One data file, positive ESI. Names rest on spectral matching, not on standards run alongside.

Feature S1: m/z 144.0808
144.080:999[C10H10N+ precursor] 115.054:310[C9H7+ (CH3N lost)] 117.069:241[C9H9+ (HCN lost)] 142.064:146 103.053:125 131.961:93 121.965:86 91.054:84[C7H7+ (C3H3N lost)] 129.057:76[C9H7N+•] 127.054:62[C10H7+ (NH3 lost)] 103.955:48 116.054:47
Assignment: Composition C10H10N+; not identified further. (p = 0.98). Eluted at 1.6 min.

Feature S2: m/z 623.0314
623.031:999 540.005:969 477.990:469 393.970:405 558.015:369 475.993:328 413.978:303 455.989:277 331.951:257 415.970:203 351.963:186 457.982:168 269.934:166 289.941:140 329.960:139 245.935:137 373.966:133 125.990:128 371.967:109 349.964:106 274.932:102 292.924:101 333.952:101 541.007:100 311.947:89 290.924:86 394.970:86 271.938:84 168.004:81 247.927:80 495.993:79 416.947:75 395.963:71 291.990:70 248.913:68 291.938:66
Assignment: No confident match or formula. Eluted at 1.6 min.

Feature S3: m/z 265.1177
130.050:999[C5H8NO3+ (C8H9NO lost)] 136.075:460[C8H10NO+ (C5H7NO3 lost)] 147.077:246[C5H11N2O3+ (C8H6O lost)] 265.117:140[C13H17N2O4+ precursor] 129.066:136[C5H9N2O2+ (C8H8O2 lost)] 166.084:132 91.052:114 120.081:111 131.053:92 121.083:83 132.056:82 137.080:69 247.107:69[C13H15N2O3+ (H2O lost)]
Assignment: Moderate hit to Phenylacetylglutamine, NC(=O)CCC(NC(=O)Cc1ccccc1)C(=O)O; C13H16N2O4 as [M+H]+. The formula is firmer than the structure. Compound class: Organic acids and derivatives > Carboxylic acids and derivatives. Eluted at 2.7 min.

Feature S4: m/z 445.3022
219.134:999[C9H19N2O4+] 227.175:920[C12H23N2O2+] 199.181:678[C11H23N2O+] 326.245:430[C17H32N3O3+ (C4H9NO3 lost)] 445.301:204[C21H41N4O6+ precursor] 228.180:133 200.184:110 327.246:105 201.122:100 220.137:86 427.290:85[C21H39N4O5+ (H2O lost)] 185.164:47[C10H21N2O+] 120.065:46[C4H10NO3+] 213.162:35 188.069:30 332.218:29 221.138:26 110.068:26 233.152:24 281.220:22 213.128:22 210.120:21 112.036:21 353.178:19 229.117:19 129.101:19 229.183:18 243.135:18 328.250:18 316.148:18 342.199:17 217.120:16 151.121:16 260.155:16 315.200:15 229.156:15
Assignment: Ion C21H41N4O6+, likely [M+H]+ of C21H40N4O6; structure open. (p = 0.99). Eluted at 3.3 min.
Ranked candidates for C21H40N4O6 [M+H]+: CCC(C)C(NC(=O)C(N)CC(C)C)C(=O)NC(C(=O)NC(C(=O)O)C(C)O)C(C)C (in silico), p=0.09 | CCC(C)C(N)C(=O)NC(CC(C)C)C(=O)NC(C(=O)NC(C(=O)O)C(C)O)C(C)C (in silico), p=0.03 | CCC(C)C(N)C(=O)NC(C(=O)NC(C(=O)NC(C(=O)O)C(C)O)C(C)C)C(C)CC (in silico), p=0.03 | something else, p=0.85

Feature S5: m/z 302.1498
285.123:999[C16H17N2O3+ (NH3 lost)] 159.091:995[C10H11N2+ (C6H9NO3 lost)] 132.081:422[C9H10N+ (C7H10N2O3 lost)] 302.152:262[C16H20N3O3+ precursor] 170.059:245 286.124:244 130.065:202 142.064:202 257.128:185[C15H17N2O2+ (CH3NO lost)] 160.095:167 114.055:147 239.174:147 144.082:135 125.071:112 158.081:101 180.103:97 258.142:97 120.066:95 116.070:92 171.076:90 117.057:88 189.075:81 133.086:76 145.103:72 211.177:67 172.072:64 164.070:62 146.062:59 287.123:55 143.129:47
Assignment: Formula C16H19N3O3, ion [M+H]+. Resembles trp-pro (NC(Cc1c[nH]c2ccccc12)C(=O)N1CCCC1C(=O)O) but not peak for peak; possibly an isomer. Belongs to Organic acids and derivatives > Carboxylic acids and derivatives. Eluted at 3.4 min.

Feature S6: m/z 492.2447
306.145:999[C15H20N3O4+ (C8H14N2O3 lost)] 234.133:905[C10H20NO5+] 159.112:622[C7H15N2O2+] 188.070:426[C11H10NO2+] 288.154:395[C12H22N3O5+] 492.241:260[C23H34N5O7+ precursor] 205.096:234[C11H13N2O2+] 148.060:231[C5H10NO4+] 187.107:207[C8H15N2O3+] 375.212:195[C17H31N2O7+ (C6H3N3 lost)] 307.145:175 474.233:137[C23H32N5O6+ (H2O lost)] 189.074:111 289.158:104 347.215:104 216.120:101 376.215:97 235.137:94 231.168:85 130.065:81[C9H8N+] 188.128:79[C9H18NO3+] 229.154:75[C11H21N2O3+] 114.091:74[C6H12NO+] 243.133:70[C11H19N2O4+] 146.060:68[C9H8NO+] 128.107:62[C7H14NO+] 158.087:59 260.143:54[C19H18N+] 102.054:52[C4H8NO2+] 160.117:51 242.149:49[C11H20N3O3+] 160.097:48[C7H14NO3+] 206.101:48 144.101:44[C7H14NO2+] 475.232:43 157.081:39
Assignment: Ion C23H34N5O7+, likely [M+H]+ of C23H33N5O7; structure open. (p = 0.98). Eluted at 3.6 min.
Ranked candidates for C23H33N5O7 [M+H]+: CC(C)C(NC(=O)C(N)CO)C(=O)NC(C(=O)NC(Cc1c[nH]c2ccccc12)C(=O)O)C(C)O (in silico), p=0.13 | CC(C)C(NC(=O)C(N)CO)C(=O)NC(CCO)C(=O)NC(Cc1c[nH]c2ccccc12)C(=O)O (in silico), p=0.04 | something else, p=0.83

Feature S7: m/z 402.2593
144.102:999[C7H14NO2+] 257.186:702[C13H25N2O3+ (C6H11NO3 lost)] 285.181:336[C14H25N2O4+ (C5H11NO2 lost)] 231.169:136[C11H23N2O3+ (C8H13NO3 lost)] 258.188:90 402.259:73[C19H36N3O6+ precursor] 145.104:68 144.137:59 286.182:45 120.081:39 102.056:28 287.185:27 91.053:19 213.124:19 185.165:17 173.127:16 213.160:15 180.106:15 143.814:14 169.097:14 181.105:14 229.149:14 259.189:13 146.111:13 213.082:12 147.115:12 171.115:11 124.042:11 130.047:10 224.127:10
Assignment: Ion C19H36N3O6+, likely [M+H]+ of C19H35N3O6; structure open. (p = 0.96). Eluted at 3.6 min.

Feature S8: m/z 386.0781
386.077:999[C16H15F3N3O3S+ precursor] 236.035:266 151.050:255[C7H7N2O2+] 136.076:92 205.071:84 120.081:74[C8H10N+] 182.013:74[C7H6N2O2S+•] 286.179:70 135.055:64[C7H7N2O+] 353.097:64[C16H14F3N3O3+•] 234.021:62[C11H8NO3S+ (C5H7F3N2 lost)] 177.103:41 138.055:37[C7H8NO2+] 368.066:36[C16H13F3N3O2S+ (H2O lost)] 137.078:32 237.039:32 152.053:32 270.089:30[C14H12N3O3+ (C2H3F3S lost)] 175.117:28 238.029:28 204.064:28[C9H9F3NO+ (C7H6N2O2S lost)] 133.039:26[C7H5N2O+] 222.073:25 334.076:24 180.102:22 116.069:20 129.103:20 303.165:20 252.083:19 212.130:19 106.065:19[C7H8N+] 357.247:17 144.082:17[C7H11FNO+] 252.026:17 110.071:17[C5H8N3+] 122.058:16
Assignment: Ion C16H15F3N3O3S+, likely [M+H]+ of C16H14F3N3O3S; structure open. Class: Benzimidazoles. (p = 0.95). Eluted at 3.7 min.
Ranked candidates for C16H14F3N3O3S [M+H]+: Cc1c(OCC(F)(F)F)ccnc1CS(=O)c1nc2ccc(O)cc2[nH]1, p=0.15 | Cc1c(OCC(F)(F)F)ccnc1CSc1nc2c(O)cc(O)cc2[nH]1 (in silico), p=0.08 | something else, p=0.77

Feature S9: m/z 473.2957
231.170:999[C11H23N2O3+] 215.139:972[C10H19N2O3+] 243.133:754[C11H19N2O4+] 342.202:689[C16H28N3O5+ (C6H13NO2 lost)] 473.297:615[C22H41N4O7+ precursor] 324.191:369[C16H26N3O4+ (C6H15NO3 lost)] 197.128:303[C10H17N2O2+] 244.138:144 216.142:126 170.117:124[C9H16NO2+] 102.054:113[C4H8NO2+] 132.099:109 325.202:103 143.119:98[C7H15N2O+] 296.197:98[C15H26N3O3+ (C7H15NO4 lost)] 185.166:83[C10H21N2O+] 228.132:83 225.126:82[C16H17O+] 136.076:79[C8H10NO+] 455.284:79[C22H39N4O6+ (H2O lost)] 129.066:76[C5H9N2O2+] 335.026:75 232.172:73 129.101:70 211.106:70 214.106:69 337.027:68 178.096:66 315.084:65 120.084:64 185.127:64[C9H17N2O2+] 231.114:64[C13H15N2O2+] 409.276:61 344.209:61 213.156:60 363.170:60
Assignment: Ion C22H41N4O7+, likely [M+H]+ of C22H40N4O7; structure open. (p = 0.97). Eluted at 3.7 min.

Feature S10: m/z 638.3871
215.140:999[C10H19N2O3+] 425.274:492[C21H37N4O5+] 638.387:471[C30H52N7O8+ precursor] 186.124:287[C8H16N3O2+] 183.149:194[C10H19N2O+] 214.119:193[C9H16N3O3+] 424.255:172[C20H34N5O5+] 216.142:138 211.145:112 311.172:81[C14H23N4O4+] 426.277:69 141.102:68[C7H13N2O+] 169.095:58 328.221:43 184.154:36 127.087:34 201.121:31 187.125:29 180.104:26 231.109:26 293.154:26 216.174:25 183.110:25 229.154:25 427.278:25 99.092:24 212.150:24 294.144:24 584.314:24 169.132:23 282.179:22 147.074:22 181.101:21 518.261:21 265.156:21 124.075:20
Assignment: Ion C30H52N7O8+, likely [M+H]+ of C30H51N7O8; structure open. (p = 0.91). Eluted at 3.8 min.

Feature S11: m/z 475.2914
229.155:999[C11H21N2O3+] 472.256:205 472.758:167 120.081:124[C8H10N+] 230.158:116 473.260:62 219.149:58[C13H19N2O+] 475.290:52[C25H39N4O5+ precursor] 247.144:47[C14H19N2O2+] 376.223:43[C20H30N3O4+ (C5H9NO lost)] 231.159:21 473.759:17 344.197:16 183.150:12 377.225:11 248.146:11 352.150:11
Assignment: Ion C25H39N4O5+, likely [M+H]+ of C25H38N4O5; structure open. (p = 0.97). Eluted at 4.0 min.
Ranked candidates for C25H38N4O5 [M+H]+: CCC(C)C(NC(=O)C1CCCN1C(=O)C(Cc1ccccc1)NC(=O)C(N)C(C)C)C(=O)O (in silico), p=0.07 | CCC(C)C(NC(=O)C1CCCN1C(=O)C(NC(=O)C(N)Cc1ccccc1)C(C)C)C(=O)O (in silico), p=0.05 | something else, p=0.88

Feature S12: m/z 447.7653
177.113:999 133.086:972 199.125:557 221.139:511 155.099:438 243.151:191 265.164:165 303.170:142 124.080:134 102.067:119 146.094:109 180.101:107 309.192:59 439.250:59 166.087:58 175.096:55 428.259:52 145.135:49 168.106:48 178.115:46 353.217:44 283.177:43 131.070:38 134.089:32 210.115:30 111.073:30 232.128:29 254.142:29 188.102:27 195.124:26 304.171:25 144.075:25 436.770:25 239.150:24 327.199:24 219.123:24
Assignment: Not annotated. Eluted at 4.0 min.

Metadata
Sample origin: Homo sapiens
MS platform: maXis
Study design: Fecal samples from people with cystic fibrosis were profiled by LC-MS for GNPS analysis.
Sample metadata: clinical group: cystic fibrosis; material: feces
Title: CF Fecal study
